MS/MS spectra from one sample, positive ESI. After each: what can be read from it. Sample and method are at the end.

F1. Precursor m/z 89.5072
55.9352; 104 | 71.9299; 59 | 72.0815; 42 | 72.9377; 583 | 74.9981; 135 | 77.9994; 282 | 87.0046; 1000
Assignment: Unknown. Observed at 19.1 min.

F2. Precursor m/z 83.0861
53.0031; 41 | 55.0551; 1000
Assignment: Not annotated. Observed at 19.1 min.

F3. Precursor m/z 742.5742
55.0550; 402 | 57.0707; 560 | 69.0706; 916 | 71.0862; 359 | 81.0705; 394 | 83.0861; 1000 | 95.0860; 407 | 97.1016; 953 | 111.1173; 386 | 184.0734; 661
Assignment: ether phosphatidylcholine; PC O-34:3; C42H80NO7P; [M+H]+. Observed at 19.1 min.
Fragment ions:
55.0550 = C4H7+
57.0707 = C4H9+
69.0706 = C5H9+
71.0862 = C5H11+
81.0705 = C6H9+
83.0861 = C6H11+
95.0860 = C7H11+
97.1016 = C7H13+
111.1173 = C8H15+
184.0734 = C5H15NO4P+

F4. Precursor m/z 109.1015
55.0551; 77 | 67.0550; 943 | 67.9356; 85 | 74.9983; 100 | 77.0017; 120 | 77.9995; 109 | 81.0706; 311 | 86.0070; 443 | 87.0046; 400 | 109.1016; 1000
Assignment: The ion is C8H13+. Possibly formed in the source. Observed at 19.1 min.
Fragment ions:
55.0551 = C4H7+ (C4H6 lost)
67.0550 = C5H7+ (C3H6 lost)
81.0706 = C6H9+ (C2H4 lost)
109.1016 = precursor

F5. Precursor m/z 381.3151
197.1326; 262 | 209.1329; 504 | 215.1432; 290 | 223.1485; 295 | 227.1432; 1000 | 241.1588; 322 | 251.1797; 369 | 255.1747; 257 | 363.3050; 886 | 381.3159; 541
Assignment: The ion is C27H41O+. Observed at 19.1 min.
Fragment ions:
197.1326 = C15H17+
209.1329 = C16H17+
215.1432 = C15H19O+
223.1485 = C17H19+
227.1432 = C16H19O+
241.1588 = C17H21O+
251.1797 = C19H23+
255.1747 = C18H23O+
363.3050 = C27H39+ (H2O lost)
381.3159 = precursor

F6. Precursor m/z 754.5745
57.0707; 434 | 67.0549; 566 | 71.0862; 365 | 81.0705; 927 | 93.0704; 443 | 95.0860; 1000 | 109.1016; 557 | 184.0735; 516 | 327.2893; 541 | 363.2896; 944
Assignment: The ion is C43H81NO7P+. Observed at 19.2 min.
Fragment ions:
57.0707 = C4H9+
67.0549 = C5H7+
71.0862 = C5H11+
81.0705 = C6H9+
93.0704 = C7H9+
95.0860 = C7H11+
109.1016 = C8H13+
184.0735 = C5H15NO4P+

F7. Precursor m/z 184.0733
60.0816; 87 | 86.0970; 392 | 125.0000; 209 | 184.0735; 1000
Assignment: The ion is C5H15NO4P+. Possibly formed in the source. Observed at 19.2 min.
Fragment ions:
60.0816 = C3H10N+
86.0970 = C5H12N+ (H3PO4 lost)
125.0000 = C2H6O4P+ (C3H9N lost)
184.0735 = precursor

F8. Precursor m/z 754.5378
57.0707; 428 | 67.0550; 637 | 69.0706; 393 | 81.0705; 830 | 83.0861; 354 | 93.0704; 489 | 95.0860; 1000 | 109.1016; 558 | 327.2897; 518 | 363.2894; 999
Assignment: The ion is C42H77NO8P+. Observed at 19.2 min.
Fragment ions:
57.0707 = C4H9+
67.0550 = C5H7+
69.0706 = C5H9+
81.0705 = C6H9+
83.0861 = C6H11+
93.0704 = C7H9+
95.0860 = C7H11+
109.1016 = C8H13+
327.2897 = C20H39O3+

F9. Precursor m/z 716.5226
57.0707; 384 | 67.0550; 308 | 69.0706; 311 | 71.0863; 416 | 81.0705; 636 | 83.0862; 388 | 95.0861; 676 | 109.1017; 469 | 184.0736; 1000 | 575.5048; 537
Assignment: The ion is C39H75NO8P+. Observed at 19.3 min.
Fragment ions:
57.0707 = C4H9+
67.0550 = C5H7+
69.0706 = C5H9+
71.0863 = C5H11+
81.0705 = C6H9+
83.0862 = C6H11+
95.0861 = C7H11+
109.1017 = C8H13+
184.0736 = C5H15NO4P+
575.5048 = C37H67O4+

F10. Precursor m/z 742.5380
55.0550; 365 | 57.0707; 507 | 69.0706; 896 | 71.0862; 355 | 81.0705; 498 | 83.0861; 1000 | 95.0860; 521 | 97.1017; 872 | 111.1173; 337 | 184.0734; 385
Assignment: The ion is C41H77NO8P+. Observed at 19.3 min.
Fragment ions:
55.0550 = C4H7+
57.0707 = C4H9+
69.0706 = C5H9+
71.0862 = C5H11+
81.0705 = C6H9+
83.0861 = C6H11+
95.0860 = C7H11+
97.1017 = C7H13+
111.1173 = C8H15+
184.0734 = C5H15NO4P+

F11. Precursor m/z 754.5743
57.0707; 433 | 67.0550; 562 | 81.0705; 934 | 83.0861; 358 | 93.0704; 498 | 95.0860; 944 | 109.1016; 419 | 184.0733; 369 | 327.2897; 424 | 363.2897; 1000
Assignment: The ion is C43H81NO7P+. Observed at 19.4 min.
Fragment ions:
57.0707 = C4H9+
67.0550 = C5H7+
81.0705 = C6H9+
83.0861 = C6H11+
93.0704 = C7H9+
95.0860 = C7H11+
109.1016 = C8H13+
184.0733 = C5H15NO4P+
327.2897 = C20H39O3+
363.2897 = C23H39O3+

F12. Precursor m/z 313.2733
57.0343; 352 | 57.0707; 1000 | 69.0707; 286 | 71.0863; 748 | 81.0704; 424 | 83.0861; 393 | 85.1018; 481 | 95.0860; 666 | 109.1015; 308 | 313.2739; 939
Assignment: The ion is C19H37O3+. Observed at 19.4 min.
Fragment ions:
57.0343 = C3H5O+
57.0707 = C4H9+
69.0707 = C5H9+
71.0863 = C5H11+
81.0704 = C6H9+
83.0861 = C6H11+
85.1018 = C6H13+
95.0860 = C7H11+
109.1015 = C8H13+
313.2739 = precursor

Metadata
Sample origin: Caenorhabditis elegans
MS platform: Q Exactive HF
Sample: genotype: glo-1 null mutant; method: MS2 acquisition: top5; material: worm body (endo-metabolome)
Title: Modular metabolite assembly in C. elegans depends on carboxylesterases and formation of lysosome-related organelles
Keywords: metabolomics, C. elegans, carboxylesterase, biosynthesis, Lysosome related organelles, Gut granules
